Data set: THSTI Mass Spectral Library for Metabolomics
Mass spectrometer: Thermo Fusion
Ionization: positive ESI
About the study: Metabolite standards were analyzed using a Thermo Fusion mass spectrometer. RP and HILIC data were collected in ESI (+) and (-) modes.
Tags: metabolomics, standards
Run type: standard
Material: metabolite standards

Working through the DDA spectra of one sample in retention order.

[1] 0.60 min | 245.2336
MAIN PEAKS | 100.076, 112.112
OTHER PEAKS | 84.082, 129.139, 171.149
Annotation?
[M+H]+, C12H28N4O, CC(=O)NCCCNCCCCNCCCN, N1-acetylspermine [level 2]. (Organic acids and derivatives > Carboxylic acids and derivatives).
Assigned peaks: 129.139 = C7H17N2+ (piece *CCCCNCCCN); 112.112 = C7H14N+ loss of C5H15N3O; 100.076 = C5H10NO+ (piece *CCCNC(C)=O); 84.082 = C5H10N+ loss of C7H19N3O

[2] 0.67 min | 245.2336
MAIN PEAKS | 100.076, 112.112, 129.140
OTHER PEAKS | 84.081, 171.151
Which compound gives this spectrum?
[M+H]+ of N1-acetylspermine (C12H28N4O); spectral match. CC(=O)NCCCNCCCCNCCCN. Class: Carboxylic acids and derivatives.
Assigned peaks: 171.151 = C9H19N2O+ (piece *CCCCNCCCNC(C)=O); 129.140 = C7H17N2+ (piece *CCCCNCCCN); 112.112 = C7H14N+ loss of C5H15N3O; 100.076 = C5H10NO+ (piece *CCCNC(C)=O); 84.081 = C5H10N+ loss of C7H19N3O

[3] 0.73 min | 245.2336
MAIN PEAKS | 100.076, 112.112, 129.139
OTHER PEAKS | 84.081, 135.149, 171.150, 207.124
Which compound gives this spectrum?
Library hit: N1-acetylspermine; C12H28N4O; [M+H]+; CC(=O)NCCCNCCCCNCCCN. Compound class: Carboxylic acids and derivatives.
Assigned peaks: 171.150 = C9H19N2O+ (piece *CCCCNCCCNC(C)=O); 129.139 = C7H17N2+ (piece *CCCCNCCCN); 112.112 = C7H14N+ loss of C5H15N3O; 100.076 = C5H10NO+ (piece *CCCNC(C)=O); 84.081 = C5H10N+ loss of C7H19N3O

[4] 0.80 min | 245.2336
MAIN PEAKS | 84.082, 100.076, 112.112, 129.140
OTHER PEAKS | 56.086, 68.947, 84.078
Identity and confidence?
Best structure, with high confidence: N1-acetylspermine, CC(=O)NCCCNCCCCNCCCN (C12H28N4O, [M+H]+). Class: Carboxylic acids and derivatives. Estimated probability 0.90.
Assigned peaks: 129.140 = C7H17N2+ (piece *CCCCNCCCN); 112.112 = C7H14N+ loss of C5H15N3O; 100.076 = C5H10NO+ (piece *CCCNC(C)=O); 84.082 = C5H10N+ loss of C7H19N3O
Possible structures for C12H28N4O [M+H]+ (probability): N1-acetylspermine, CC(=O)NCCCNCCCCNCCCN, p=0.90; none of these, p=0.10

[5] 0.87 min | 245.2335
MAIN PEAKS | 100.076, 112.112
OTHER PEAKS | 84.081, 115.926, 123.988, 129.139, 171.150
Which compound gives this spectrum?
N1-acetylspermine, C12H28N4O, [M+H]+, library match (level 2). SMILES CC(=O)NCCCNCCCCNCCCN. Class: Organic acids and derivatives > Carboxylic acids and derivatives.
Assigned peaks: 171.150 = C9H19N2O+ (piece *CCCCNCCCNC(C)=O); 129.139 = C7H17N2+ (piece *CCCCNCCCN); 112.112 = C7H14N+ loss of C5H15N3O; 100.076 = C5H10NO+ (piece *CCCNC(C)=O); 84.081 = C5H10N+ loss of C7H19N3O

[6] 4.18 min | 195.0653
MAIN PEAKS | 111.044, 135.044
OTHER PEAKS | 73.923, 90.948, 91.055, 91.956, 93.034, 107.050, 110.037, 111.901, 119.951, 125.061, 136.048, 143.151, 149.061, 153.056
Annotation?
Likely formula C10H10O4 ([M+H]+, ion C10H11O4+). Class: Phenols. Estimated probability 0.97.
Assigned peaks: 153.056 = C8H9O3+ loss of C2H2O; 149.061 = C9H9O2+ loss of CH2O2; 135.044 = C8H7O2+ loss of C2H4O2; 125.061 = C7H9O2+ loss of C3H2O2; 111.044 = C6H7O2+ loss of C4H4O2; 107.050 = C7H7O+ loss of C3H4O3; 93.034 = C6H5O+ loss of C4H6O3; 91.055 = C7H7+ loss of C3H4O4
Possible structures for C10H10O4 [M+H]+ (probability): Piperonyl acetate, CC(=O)OCc1ccc2c(c1)OCO2, p=0.30; Vanillin acetate, COc1cc(C=O)ccc1OC(C)=O, p=0.07; 2-hydroxy-3-(4-hydroxy-3-methoxyphenyl)prop-2-enal, COc1cc(C=C(O)C=O)ccc1O, p=0.06; COc1cc(C(=O)C(C)=O)ccc1O, p=0.04; none of these, p=0.53

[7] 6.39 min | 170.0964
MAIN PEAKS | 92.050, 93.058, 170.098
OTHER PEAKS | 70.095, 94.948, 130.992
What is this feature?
Composition C12H12N+; not identified further. Class: Benzene and substituted derivatives. Estimated probability 1.00.
Assigned peaks: 170.098 = C12H12N+ (precursor); 93.058 = C6H7N+•; 92.050 = C6H6N+ loss of C6H6

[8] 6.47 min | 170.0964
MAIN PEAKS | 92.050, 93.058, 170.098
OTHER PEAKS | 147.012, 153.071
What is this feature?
Composition C12H12N+; not identified further. Class: Benzene and substituted derivatives. Estimated probability 1.00.
Assigned peaks: 170.098 = C12H12N+ (precursor); 153.071 = C12H9+ loss of NH3; 93.058 = C6H7N+•; 92.050 = C6H6N+ loss of C6H6

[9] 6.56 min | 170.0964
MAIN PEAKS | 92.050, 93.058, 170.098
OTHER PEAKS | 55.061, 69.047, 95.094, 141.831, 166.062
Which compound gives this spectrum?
Composition C12H12N+; not identified further. Class: Benzene and substituted derivatives. Estimated probability 1.00.
Assigned peaks: 170.098 = C12H12N+ (precursor); 93.058 = C6H7N+•; 92.050 = C6H6N+ loss of C6H6

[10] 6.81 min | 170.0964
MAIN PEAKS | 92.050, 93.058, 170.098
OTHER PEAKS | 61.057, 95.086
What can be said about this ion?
Composition C12H12N+; not identified further. Class: Benzene and substituted derivatives. Estimated probability 1.00.
Assigned peaks: 170.098 = C12H12N+ (precursor); 93.058 = C6H7N+•; 92.050 = C6H6N+ loss of C6H6

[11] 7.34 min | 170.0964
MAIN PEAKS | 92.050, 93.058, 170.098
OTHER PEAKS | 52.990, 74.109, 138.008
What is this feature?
Composition C12H12N+; not identified further. Class: Benzene and substituted derivatives. Estimated probability 1.00.
Assigned peaks: 170.098 = C12H12N+ (precursor); 93.058 = C6H7N+•; 92.050 = C6H6N+ loss of C6H6

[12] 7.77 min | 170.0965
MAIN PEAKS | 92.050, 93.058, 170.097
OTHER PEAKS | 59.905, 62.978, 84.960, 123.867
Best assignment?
Composition C12H12N+; not identified further. Class: Benzene and substituted derivatives. Estimated probability 1.00.
Assigned peaks: 170.097 = C12H12N+ (precursor); 93.058 = C6H7N+•; 92.050 = C6H6N+ loss of C6H6

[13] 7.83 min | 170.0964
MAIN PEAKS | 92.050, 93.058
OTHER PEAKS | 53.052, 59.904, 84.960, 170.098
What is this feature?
Composition C12H12N+; not identified further. Class: Benzene and substituted derivatives. Estimated probability 1.00.
Assigned peaks: 170.098 = C12H12N+ (precursor); 93.058 = C6H7N+•; 92.050 = C6H6N+ loss of C6H6

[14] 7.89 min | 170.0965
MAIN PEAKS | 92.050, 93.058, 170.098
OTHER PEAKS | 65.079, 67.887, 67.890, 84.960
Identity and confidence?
Composition C12H12N+; not identified further. Class: Benzene and substituted derivatives. Estimated probability 1.00.
Assigned peaks: 170.098 = C12H12N+ (precursor); 93.058 = C6H7N+•; 92.050 = C6H6N+ loss of C6H6

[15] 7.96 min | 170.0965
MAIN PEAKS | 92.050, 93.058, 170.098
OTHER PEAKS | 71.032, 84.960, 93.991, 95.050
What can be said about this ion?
Composition C12H12N+; not identified further. Class: Benzene and substituted derivatives. Estimated probability 1.00.
Assigned peaks: 170.098 = C12H12N+ (precursor); 93.058 = C6H7N+•; 92.050 = C6H6N+ loss of C6H6

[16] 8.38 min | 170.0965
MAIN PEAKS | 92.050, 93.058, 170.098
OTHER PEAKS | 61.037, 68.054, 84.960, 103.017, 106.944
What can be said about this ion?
Composition C12H12N+; not identified further. Class: Benzene and substituted derivatives. Estimated probability 1.00.
Assigned peaks: 170.098 = C12H12N+ (precursor); 93.058 = C6H7N+•; 92.050 = C6H6N+ loss of C6H6

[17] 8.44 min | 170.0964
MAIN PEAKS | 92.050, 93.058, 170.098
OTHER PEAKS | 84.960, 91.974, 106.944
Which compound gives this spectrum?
Composition C12H12N+; not identified further. Class: Benzene and substituted derivatives. Estimated probability 1.00.
Assigned peaks: 170.098 = C12H12N+ (precursor); 93.058 = C6H7N+•; 92.050 = C6H6N+ loss of C6H6

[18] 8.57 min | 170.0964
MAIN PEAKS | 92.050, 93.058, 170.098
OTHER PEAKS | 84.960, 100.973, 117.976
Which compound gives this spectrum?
Composition C12H12N+; not identified further. Class: Benzene and substituted derivatives. Estimated probability 1.00.
Assigned peaks: 170.098 = C12H12N+ (precursor); 93.058 = C6H7N+•; 92.050 = C6H6N+ loss of C6H6

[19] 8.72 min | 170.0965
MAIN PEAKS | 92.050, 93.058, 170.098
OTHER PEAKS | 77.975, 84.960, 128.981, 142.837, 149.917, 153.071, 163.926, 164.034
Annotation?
Composition C12H12N+; not identified further. Class: Benzene and substituted derivatives. Estimated probability 1.00.
Assigned peaks: 170.098 = C12H12N+ (precursor); 153.071 = C12H9+ loss of NH3; 93.058 = C6H7N+•; 92.050 = C6H6N+ loss of C6H6

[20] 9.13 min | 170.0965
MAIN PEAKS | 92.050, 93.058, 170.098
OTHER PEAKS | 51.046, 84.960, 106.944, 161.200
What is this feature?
Composition C12H12N+; not identified further. Class: Benzene and substituted derivatives. Possibly formed in the source. Estimated probability 1.00.
Assigned peaks: 170.098 = C12H12N+ (precursor); 93.058 = C6H7N+•; 92.050 = C6H6N+ loss of C6H6

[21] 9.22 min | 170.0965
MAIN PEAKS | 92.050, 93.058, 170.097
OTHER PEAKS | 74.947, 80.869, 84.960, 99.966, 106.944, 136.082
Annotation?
Composition C12H12N+; not identified further. Class: Benzene and substituted derivatives. Estimated probability 1.00.
Assigned peaks: 170.097 = C12H12N+ (precursor); 93.058 = C6H7N+•; 92.050 = C6H6N+ loss of C6H6

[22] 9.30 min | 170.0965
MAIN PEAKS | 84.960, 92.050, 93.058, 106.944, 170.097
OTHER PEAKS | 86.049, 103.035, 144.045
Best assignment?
Composition C12H12N+; not identified further. Class: Benzene and substituted derivatives. Estimated probability 1.00.
Assigned peaks: 170.097 = C12H12N+ (precursor); 93.058 = C6H7N+•; 92.050 = C6H6N+ loss of C6H6

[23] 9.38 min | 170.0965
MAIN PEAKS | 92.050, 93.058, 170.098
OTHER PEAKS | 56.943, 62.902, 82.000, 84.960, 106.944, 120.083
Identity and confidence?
Composition C12H12N+; not identified further. Class: Benzene and substituted derivatives. Estimated probability 1.00.
Assigned peaks: 170.098 = C12H12N+ (precursor); 93.058 = C6H7N+•; 92.050 = C6H6N+ loss of C6H6

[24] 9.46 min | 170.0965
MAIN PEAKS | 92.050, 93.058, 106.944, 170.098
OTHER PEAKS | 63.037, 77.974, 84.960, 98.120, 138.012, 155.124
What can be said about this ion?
Composition C12H12N+; not identified further. Class: Benzene and substituted derivatives. Estimated probability 1.00.
Assigned peaks: 170.098 = C12H12N+ (precursor); 93.058 = C6H7N+•; 92.050 = C6H6N+ loss of C6H6

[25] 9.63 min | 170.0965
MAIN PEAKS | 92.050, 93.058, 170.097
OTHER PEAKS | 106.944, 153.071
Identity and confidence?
Composition C12H12N+; not identified further. Class: Benzene and substituted derivatives. Estimated probability 1.00.
Assigned peaks: 170.097 = C12H12N+ (precursor); 153.071 = C12H9+ loss of NH3; 93.058 = C6H7N+•; 92.050 = C6H6N+ loss of C6H6

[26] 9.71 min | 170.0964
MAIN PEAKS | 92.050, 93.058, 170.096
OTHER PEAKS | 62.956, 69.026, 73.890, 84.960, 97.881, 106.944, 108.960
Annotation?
Composition C12H12N+; not identified further. Class: Benzene and substituted derivatives. Estimated probability 1.00.
Assigned peaks: 170.096 = C12H12N+ (precursor); 93.058 = C6H7N+•; 92.050 = C6H6N+ loss of C6H6

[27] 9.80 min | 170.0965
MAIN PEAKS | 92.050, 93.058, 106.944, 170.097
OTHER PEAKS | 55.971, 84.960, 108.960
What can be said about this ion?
Composition C12H12N+; not identified further. Class: Benzene and substituted derivatives. Estimated probability 1.00.
Assigned peaks: 170.097 = C12H12N+ (precursor); 93.058 = C6H7N+•; 92.050 = C6H6N+ loss of C6H6

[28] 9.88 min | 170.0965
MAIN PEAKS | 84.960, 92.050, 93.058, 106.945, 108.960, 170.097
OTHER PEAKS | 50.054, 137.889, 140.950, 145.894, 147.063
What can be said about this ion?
Composition C12H12N+; not identified further. Class: Benzene and substituted derivatives. Estimated probability 1.00.
Assigned peaks: 170.097 = C12H12N+ (precursor); 93.058 = C6H7N+•; 92.050 = C6H6N+ loss of C6H6

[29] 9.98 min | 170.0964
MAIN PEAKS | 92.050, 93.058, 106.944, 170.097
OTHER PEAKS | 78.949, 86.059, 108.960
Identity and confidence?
Composition C12H12N+; not identified further. Class: Benzene and substituted derivatives. Estimated probability 1.00.
Assigned peaks: 170.097 = C12H12N+ (precursor); 93.058 = C6H7N+•; 92.050 = C6H6N+ loss of C6H6
